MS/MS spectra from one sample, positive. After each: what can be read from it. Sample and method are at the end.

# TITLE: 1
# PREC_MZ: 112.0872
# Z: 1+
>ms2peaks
112.0871	1.00 "precursor"
70.0658	0.14 "C4H8N+ loss of CH2N2"
71.0609	0.10 "C3H7N2+ loss of C2H3N"
95.0609	0.09 "C5H7N2+ loss of NH3"
85.0765	0.07 "C4H9N2+ loss of HCN"
58.0658	0.05
56.0501	0.05
68.0502	0.04 "C4H6N+ loss of CH4N2"
81.0453	0.04
71.0690	0.03
Interpretation: C5H9N3, [M+H]+: Betazole or an isomer (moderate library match). NCCc1cc[nH]n1. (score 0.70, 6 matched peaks). tR 706 s.

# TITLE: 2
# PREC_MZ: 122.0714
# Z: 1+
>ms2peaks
122.0715	1.00 "precursor"
81.0453	0.20 "C4H5N2+ loss of C2H3N"
95.0608	0.14 "C5H7N2+ loss of HCN"
105.0339	0.07
54.0346	0.06 "C3H4N+ loss of C3H4N2"
68.0502	0.06 "C4H6N+ loss of C2H2N2"
79.0548	0.04
82.0531	0.02
105.0446	0.02 "C6H5N2+ loss of NH3"
96.0449	0.01
Interpretation: Ion formula C6H8N3+; adduct and structure open. tR 707 s.

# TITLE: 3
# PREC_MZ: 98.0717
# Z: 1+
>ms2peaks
98.0717	1.00 "precursor"
81.0453	0.63 "C4H5N2+ loss of NH3"
57.0455	0.21 "C2H5N2+ loss of C2H3N"
54.0346	0.17 "C3H4N+ loss of CH4N2"
71.0609	0.03 "C3H7N2+ loss of HCN"
70.0657	0.03
83.0735	0.03
Interpretation: Ion formula C4H8N3+; adduct and structure open. tR 707 s.

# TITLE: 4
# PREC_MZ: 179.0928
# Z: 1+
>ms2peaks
137.0823	1.00 "C6H9N4+ loss of C2H2O"
179.0933	0.34 "precursor"
56.0139	0.23 "C2H2NO+"
95.0608	0.22 "C5H7N2+ loss of C3H4N2O"
97.0400	0.14 "C4H5N2O+ loss of C4H6N2"
110.0716	0.10 "C5H8N3+ loss of C3H3NO"
161.0819	0.09 "C8H9N4+ loss of H2O"
124.0873	0.07 "C6H10N3+ loss of C2HNO"
68.0502	0.07 "C4H6N+"
96.0560	0.07 "C4H6N3+ loss of C4H5NO"
Interpretation: Ion formula C8H11N4O+; adduct and structure open. tR 708 s.

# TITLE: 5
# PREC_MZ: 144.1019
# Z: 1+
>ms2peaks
144.1021	1.00 "precursor"
98.0968	0.26 "C6H12N+ loss of CH2O2"
98.0605	0.22 "C5H8NO+ loss of C2H6O"
84.0813	0.11 "C5H10N+ loss of C2H4O2"
58.0658	0.06 "C3H8N+ loss of C4H6O2"
121.9664	0.04
62.9298	0.03
133.9373	0.03
Interpretation: Ion formula C7H14NO2+; adduct and structure open. tR 708 s.

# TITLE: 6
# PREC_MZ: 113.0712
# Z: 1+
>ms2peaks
83.0609	1.00 "C4H7N2+ loss of CH2O"
113.0714	0.15 "precursor"
54.0346	0.12 "C3H4N+ loss of C2H5NO"
95.0610	0.08 "C5H7N2+ loss of H2O"
70.0293	0.05 "C3H4NO+ loss of C2H5N"
96.0813	0.05
Interpretation: Ion C5H9N2O+, likely [M+H]+ of C5H8N2O; structure open. tR 708 s.

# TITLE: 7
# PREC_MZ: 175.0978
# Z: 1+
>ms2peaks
175.0982	1.00 "precursor"
134.0715	0.69 "C7H8N3+ loss of C2H3N"
135.0792	0.45 "C7H9N3+•"
93.0452	0.25 "C5H5N2+ loss of C4H6N2"
148.0868	0.14 "C8H10N3+ loss of HCN"
107.0608	0.13 "C6H7N2+ loss of C3H4N2"
83.0610	0.12 "C4H7N2+ loss of C5H4N2"
111.0553	0.08
66.0346	0.08 "C4H4N+"
71.0331	0.07
Interpretation: Ion formula C9H11N4+; adduct and structure open. tR 709 s.

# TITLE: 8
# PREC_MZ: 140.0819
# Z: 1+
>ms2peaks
98.0717	1.00 "C4H8N3+ loss of C2H2O"
140.0818	0.56 "precursor"
122.0714	0.53 "C6H8N3+ loss of H2O"
99.0557	0.17 "C4H7N2O+ loss of C2H3N"
58.0294	0.17 "C2H4NO+ loss of C4H6N2"
71.0609	0.09 "C3H7N2+ loss of C3H3NO"
57.0455	0.08 "C2H5N2+ loss of C4H5NO"
112.0872	0.08 "C5H10N3+ loss of CO"
116.9721	0.07
81.0452	0.06 "C4H5N2+ loss of C2H5NO"
Interpretation: Ion C6H10N3O+, likely [M+H]+ of C6H9N3O; structure open. tR 709 s.

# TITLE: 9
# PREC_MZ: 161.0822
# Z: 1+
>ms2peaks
161.0822	1.00 "precursor"
120.0559	0.87 "C6H6N3+ loss of C2H3N"
121.0636	0.71 "C6H7N3+•"
79.0296	0.23 "C4H3N2+ loss of C4H6N2"
93.0451	0.17 "C5H5N2+ loss of C3H4N2"
134.0715	0.16 "C7H8N3+ loss of HCN"
138.0659	0.09
107.0607	0.07 "C6H7N2+ loss of C2H2N2"
68.0501	0.05 "C4H6N+ loss of C4H3N3"
81.0451	0.04 "C4H5N2+ loss of C4H4N2"
Interpretation: Ion formula C8H9N4+; adduct and structure open. tR 710 s.

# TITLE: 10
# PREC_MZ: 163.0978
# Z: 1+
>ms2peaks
122.0715	1.00 "C6H8N3+ loss of C2H3N"
163.0978	0.73 "precursor"
54.0346	0.45 "C3H4N+"
81.0453	0.35 "C4H5N2+ loss of C4H6N2"
136.0870	0.28 "C7H10N3+ loss of HCN"
82.0531	0.22
123.0793	0.15 "C6H9N3+•"
95.0608	0.14 "C5H7N2+ loss of C3H4N2"
140.0818	0.10
97.0764	0.07 "C5H9N2+ loss of C3H2N2"
Interpretation: Ion formula C8H11N4+; adduct and structure open. tR 710 s.

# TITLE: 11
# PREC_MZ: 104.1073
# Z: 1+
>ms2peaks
58.0659	1.00 "C3H8N+ loss of C2H6O"
104.1074	0.77 "precursor"
60.0815	0.20 "C3H10N+ loss of C2H4O"
Interpretation: Ion formula C5H14NO+; adduct and structure open. tR 712 s.

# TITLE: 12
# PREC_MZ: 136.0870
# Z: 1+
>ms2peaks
136.0869	1.00 "precursor"
109.0764	0.56 "C6H9N2+ loss of HCN"
96.0686	0.26
95.0608	0.23 "C5H7N2+ loss of C2H3N"
91.0547	0.18
92.0498	0.08 "C6H6N+ loss of CH4N2"
68.0501	0.08 "C4H6N+ loss of C3H4N2"
54.0346	0.07 "C3H4N+ loss of C4H6N2"
105.0338	0.05
108.0559	0.03 "C5H6N3+ loss of C2H4"
Interpretation: Ion formula C7H10N3+; adduct and structure open. tR 713 s.

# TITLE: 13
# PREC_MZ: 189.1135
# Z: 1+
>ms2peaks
148.0868	1.00 "C8H10N3+ loss of C2H3N"
107.0608	0.98 "C6H7N2+ loss of C4H6N2"
189.1138	0.73 "precursor"
66.0345	0.42 "C4H4N+"
147.0554	0.07
149.0948	0.06
172.0866	0.06 "C10H10N3+ loss of NH3"
166.0799	0.05
134.0710	0.05 "C7H8N3+ loss of C3H5N"
80.0495	0.05 "C5H6N+"
Interpretation: Ion formula C10H13N4+; adduct and structure open. tR 713 s.

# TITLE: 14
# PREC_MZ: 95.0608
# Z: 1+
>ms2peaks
95.0608	1.00 "precursor"
54.0346	0.52 "C3H4N+ loss of C2H3N"
68.0502	0.12 "C4H6N+ loss of HCN"
Interpretation: Ion formula C5H7N2+; adduct and structure open. tR 717 s.

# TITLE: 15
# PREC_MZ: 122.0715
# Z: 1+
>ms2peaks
122.0715	1.00 "precursor"
81.0453	0.19 "C4H5N2+ loss of C2H3N"
95.0609	0.13 "C5H7N2+ loss of HCN"
105.0339	0.12
79.0548	0.09
54.0346	0.05 "C3H4N+ loss of C3H4N2"
68.0501	0.04 "C4H6N+ loss of C2H2N2"
82.0531	0.02
105.0448	0.02 "C6H5N2+ loss of NH3"
82.0486	0.02
Interpretation: Ion formula C6H8N3+; adduct and structure open. tR 717 s.

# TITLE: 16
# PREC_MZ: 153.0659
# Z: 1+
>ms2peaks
153.0659	1.00 "precursor"
136.0391	0.14 "C7H6NO2+ loss of NH3"
110.0603	0.11 "C6H8NO+ loss of HNCO"
92.0498	0.10 "C6H6N+ loss of CH3NO2"
108.0448	0.08 "C6H6NO+ loss of CH3NO"
112.0872	0.08
126.0550	0.07 "C6H8NO2+ loss of HCN"
110.0715	0.05
136.0871	0.05
95.0610	0.05 "C5H7N2+ loss of C2H2O2"
Interpretation: Ion C7H9N2O2+, likely [M+H]+ of C7H8N2O2; structure open. tR 717 s.

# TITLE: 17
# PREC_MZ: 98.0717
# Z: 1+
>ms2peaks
98.0717	1.00 "precursor"
81.0453	0.51 "C4H5N2+ loss of NH3"
57.0455	0.19 "C2H5N2+ loss of C2H3N"
54.0346	0.14 "C3H4N+ loss of CH4N2"
70.9244	0.04
56.0503	0.04 "C3H6N+ loss of CH2N2"
71.0610	0.03 "C3H7N2+ loss of HCN"
70.0660	0.03
83.0736	0.03
Interpretation: Ion formula C4H8N3+; adduct and structure open. tR 718 s.

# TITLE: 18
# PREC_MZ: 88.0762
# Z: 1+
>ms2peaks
88.0762	1.00 "precursor"
70.0658	0.58 "C4H8N+ loss of H2O"
71.0611	0.13
71.0499	0.04 "C4H7O+ loss of NH3"
57.0456	0.04
58.0659	0.04 "C3H8N+ loss of CH2O"
Interpretation: Ion C4H10NO+, likely [M+H]+ of C4H9NO; structure open. tR 718 s.
Possible structures for C4H9NO [M+H]+ (probability): 3-iminobutan-2-ol, CC(=N)C(C)O, p=6%; 4-iminobutan-2-ol, CC(O)CC=N, p=6%; 4-iminobutan-1-ol, N=CCCCO, p=5%; something else, p=83%

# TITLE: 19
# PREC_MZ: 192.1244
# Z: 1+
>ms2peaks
149.0822	1.00 "C7H9N4+ loss of C2H5N"
192.1244	0.72 "precursor"
125.0823	0.45 "C5H9N4+ loss of C4H5N"
126.0663	0.31
108.0558	0.13 "C5H6N3+ loss of C4H8N2"
68.0501	0.06 "C4H6N+"
151.0981	0.05 "C7H11N4+ loss of C2H3N"
110.0714	0.05 "C5H8N3+ loss of C4H6N2"
Interpretation: Ion formula C9H14N5+; adduct and structure open. tR 721 s.

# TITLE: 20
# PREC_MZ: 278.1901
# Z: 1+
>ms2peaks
278.1901	1.00 "precursor"
91.0547	0.49 "C7H7+ benzyl/tropylium"
105.0702	0.37 "C8H9+"
233.1323	0.30 "C18H17+ loss of C2H7N"
117.0702	0.28 "C9H9+"
90.9771	0.25
191.0856	0.22 "C15H11+ loss of C5H13N"
218.1096	0.14 "C17H14+•"
84.0812	0.12 "C5H10N+"
155.0855	0.12 "C12H11+"
Interpretation: [M+H]+, C20H23N, CN(C)CCC=C1c2ccccc2CCc2ccccc21, Amitriptyline [level 2]. tR 723 s.

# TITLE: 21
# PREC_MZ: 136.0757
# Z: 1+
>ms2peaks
91.0547	1.00 "C7H7+ loss of CH3NO"
136.0755	0.36 "precursor"
92.0500	0.15 "C6H6N+ loss of C2H4O"
109.0763	0.12
105.0339	0.11 "C7H5O+ loss of CH5N"
119.0357	0.09
58.0295	0.09 "C2H4NO+ loss of C6H6"
108.0447	0.06 "C6H6NO+ loss of C2H4"
95.0608	0.05
118.0651	0.04 "C8H8N+ loss of H2O"
Interpretation: Ion formula C8H10NO+; adduct and structure open. Class: Benzene and substituted derivatives. tR 729 s.

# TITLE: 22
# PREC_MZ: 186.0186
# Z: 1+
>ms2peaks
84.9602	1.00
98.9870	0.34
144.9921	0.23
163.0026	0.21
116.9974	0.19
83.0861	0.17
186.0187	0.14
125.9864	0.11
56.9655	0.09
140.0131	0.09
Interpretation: Unknown. tR 731 s.

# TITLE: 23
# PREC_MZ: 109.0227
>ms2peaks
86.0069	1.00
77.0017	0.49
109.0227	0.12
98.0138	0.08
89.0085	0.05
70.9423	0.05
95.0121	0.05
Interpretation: No annotation. tR 732 s.

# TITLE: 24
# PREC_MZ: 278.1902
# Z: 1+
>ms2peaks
278.1901	1.00 "precursor"
91.0547	0.43 "C7H7+ benzyl/tropylium"
117.0701	0.34 "C9H9+"
105.0703	0.32 "C8H9+"
233.1321	0.30 "C18H17+ loss of C2H7N"
191.0855	0.19 "C15H11+ loss of C5H13N"
218.1092	0.12 "C17H14+•"
155.0855	0.10 "C12H11+"
84.0814	0.10 "C5H10N+"
205.1004	0.10 "C16H13+ (piece *C=C1c2ccccc2CCc2ccccc21)"
Interpretation: [M+H]+ of Amitriptyline (C20H23N); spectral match. CN(C)CCC=C1c2ccccc2CCc2ccccc21. tR 736 s.

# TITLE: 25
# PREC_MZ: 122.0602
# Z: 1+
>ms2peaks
105.0339	1.00 "C7H5O+ loss of NH3"
122.0602	0.89 "precursor"
79.0548	0.65 "C6H7+ loss of HNCO"
53.0394	0.06 "C4H5+ loss of C3H3NO"
94.0655	0.05 "C6H8N+ loss of CO"
95.0497	0.05 "C6H7O+ loss of HCN"
61.0404	0.05
Interpretation: Ion formula C7H8NO+; adduct and structure open. tR 738 s.

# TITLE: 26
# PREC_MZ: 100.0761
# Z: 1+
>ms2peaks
100.0760	1.00 "precursor"
56.0502	0.05 "C3H6N+ loss of C2H4O"
72.0562	0.04
82.0656	0.03 "C5H8N+ loss of H2O"
58.0295	0.03 "C2H4NO+ loss of C3H6"
72.0450	0.03 "C3H6NO+ loss of C2H4"
69.0342	0.02 "C4H5O+ loss of CH5N"
55.0186	0.02 "C3H3O+ loss of C2H7N"
58.0659	0.02 "C3H8N+ loss of C2H2O"
83.0245	0.02
Interpretation: Ion formula C5H10NO+; adduct and structure open. tR 739 s.

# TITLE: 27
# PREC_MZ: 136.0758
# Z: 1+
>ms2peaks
91.0547	1.00 "C7H7+ loss of CH3NO"
136.0757	0.35 "precursor"
92.0499	0.10 "C6H6N+ loss of C2H4O"
118.0654	0.09 "C8H8N+ loss of H2O"
105.0338	0.08 "C7H5O+ loss of CH5N"
119.0356	0.08
58.0295	0.07 "C2H4NO+ loss of C6H6"
108.0443	0.05 "C6H6NO+ loss of C2H4"
Interpretation: Ion formula C8H10NO+; adduct and structure open. Class: Benzene and substituted derivatives. tR 739 s.

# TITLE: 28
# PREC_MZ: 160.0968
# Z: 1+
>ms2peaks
142.0863	1.00 "C7H12NO2+ loss of H2O"
98.0604	0.92 "C5H8NO+ loss of C2H6O2"
57.0706	0.72 "C4H9+"
76.0399	0.47 "C2H6NO2+ loss of C5H8O"
160.0969	0.41 "precursor"
100.0761	0.28 "C5H10NO+ loss of C2H4O2"
85.0653	0.26 "C5H9O+ loss of C2H5NO2"
72.0814	0.23 "C4H10N+ loss of C3H4O3"
86.0605	0.17 "C4H8NO+ loss of C3H6O2"
114.0916	0.16 "C6H12NO+ loss of CH2O2"
Interpretation: Ion C7H14NO3+, likely [M+H]+ of C7H13NO3; structure open. tR 742 s.

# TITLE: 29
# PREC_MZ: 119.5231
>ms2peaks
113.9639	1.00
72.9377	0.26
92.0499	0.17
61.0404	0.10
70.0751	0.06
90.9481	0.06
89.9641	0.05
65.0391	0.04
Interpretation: No annotation. tR 744 s.

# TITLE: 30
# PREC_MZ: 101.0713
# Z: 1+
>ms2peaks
59.0611	1.00 "C2H7N2+ loss of C2H2O"
101.0714	0.16 "precursor"
60.0451	0.08 "C2H6NO+ loss of C2H3N"
56.0503	0.05 "C3H6N+ loss of CH3NO"
Interpretation: Ion C4H9N2O+, likely [M+H]+ of C4H8N2O; structure open. tR 745 s.
Possible structures for C4H8N2O [M+H]+ (probability): N-(1-aminoethylidene)acetamide, CC(=O)N=C(C)N, p=10%; N-(methyliminomethyl)acetamide, CN=CNC(C)=O, p=5%; something else, p=85%

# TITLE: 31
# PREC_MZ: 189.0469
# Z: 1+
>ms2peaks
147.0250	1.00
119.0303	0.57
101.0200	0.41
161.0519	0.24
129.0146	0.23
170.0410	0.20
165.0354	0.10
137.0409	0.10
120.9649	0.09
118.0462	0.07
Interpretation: Unknown. tR 745 s.

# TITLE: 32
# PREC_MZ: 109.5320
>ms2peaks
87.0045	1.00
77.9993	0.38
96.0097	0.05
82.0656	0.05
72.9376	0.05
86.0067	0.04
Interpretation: Not annotated. tR 745 s.

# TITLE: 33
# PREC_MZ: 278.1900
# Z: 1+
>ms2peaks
278.1898	1.00 "precursor"
91.0546	0.45 "C7H7+ benzyl/tropylium"
105.0701	0.34 "C8H9+"
117.0700	0.28 "C9H9+"
233.1322	0.28 "C18H17+ loss of C2H7N"
191.0853	0.19 "C15H11+ loss of C5H13N"
218.1091	0.14 "C17H14+•"
205.1012	0.10 "C16H13+ (piece *C=C1c2ccccc2CCc2ccccc21)"
84.0814	0.10 "C5H10N+"
155.0853	0.09 "C12H11+"
Interpretation: Neutral formula C20H23N ([M+H]+); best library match Amitriptyline, SMILES CN(C)CCC=C1c2ccccc2CCc2ccccc21. Isomers are not excluded. tR 746 s.

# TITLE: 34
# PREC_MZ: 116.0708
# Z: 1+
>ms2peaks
116.0708	1.00 "precursor"
70.0658	0.92 "C4H8N+ loss of CH2O2"
98.0968	0.55
98.0604	0.41 "C5H8NO+ loss of H2O"
88.0761	0.19 "C4H10NO+ loss of CO"
71.0498	0.16 "C4H7O+ loss of CH3NO"
55.0186	0.15 "C3H3O+ loss of C2H7NO"
74.0607	0.13 "C3H8NO+ loss of C2H2O"
55.0549	0.12 "C4H7+ loss of CH3NO2"
74.9381	0.10
Interpretation: Ion formula C5H10NO2+; adduct and structure open. tR 747 s.

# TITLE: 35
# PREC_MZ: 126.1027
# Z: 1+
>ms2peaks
126.1026	1.00 "precursor"
68.0501	0.75 "C4H6N+ loss of C2H6N2"
108.0447	0.69
59.0611	0.55 "C2H7N2+ loss of C4H5N"
109.0762	0.52 "C6H9N2+ loss of NH3"
98.0605	0.38
56.0502	0.36 "C3H6N+ loss of C3H6N2"
84.0813	0.34 "C5H10N+ loss of CH2N2"
70.0658	0.33 "C4H8N+ loss of C2H4N2"
82.0657	0.31 "C5H8N+ loss of CH4N2"
Interpretation: Ion formula C6H12N3+; adduct and structure open. tR 750 s.

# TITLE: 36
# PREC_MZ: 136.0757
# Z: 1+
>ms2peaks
91.0546	1.00 "C7H7+ loss of CH3NO"
136.0756	0.31 "precursor"
118.0654	0.08 "C8H8N+ loss of H2O"
119.0354	0.06
105.0336	0.05 "C7H5O+ loss of CH5N"
58.0295	0.04 "C2H4NO+ loss of C6H6"
Interpretation: Ion formula C8H10NO+; adduct and structure open. tR 750 s.

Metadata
Instrument: Q Exactive Plus
Run type: standard
Method: positive mode, Q Exactive Plus
Material: carnitine standard
Title: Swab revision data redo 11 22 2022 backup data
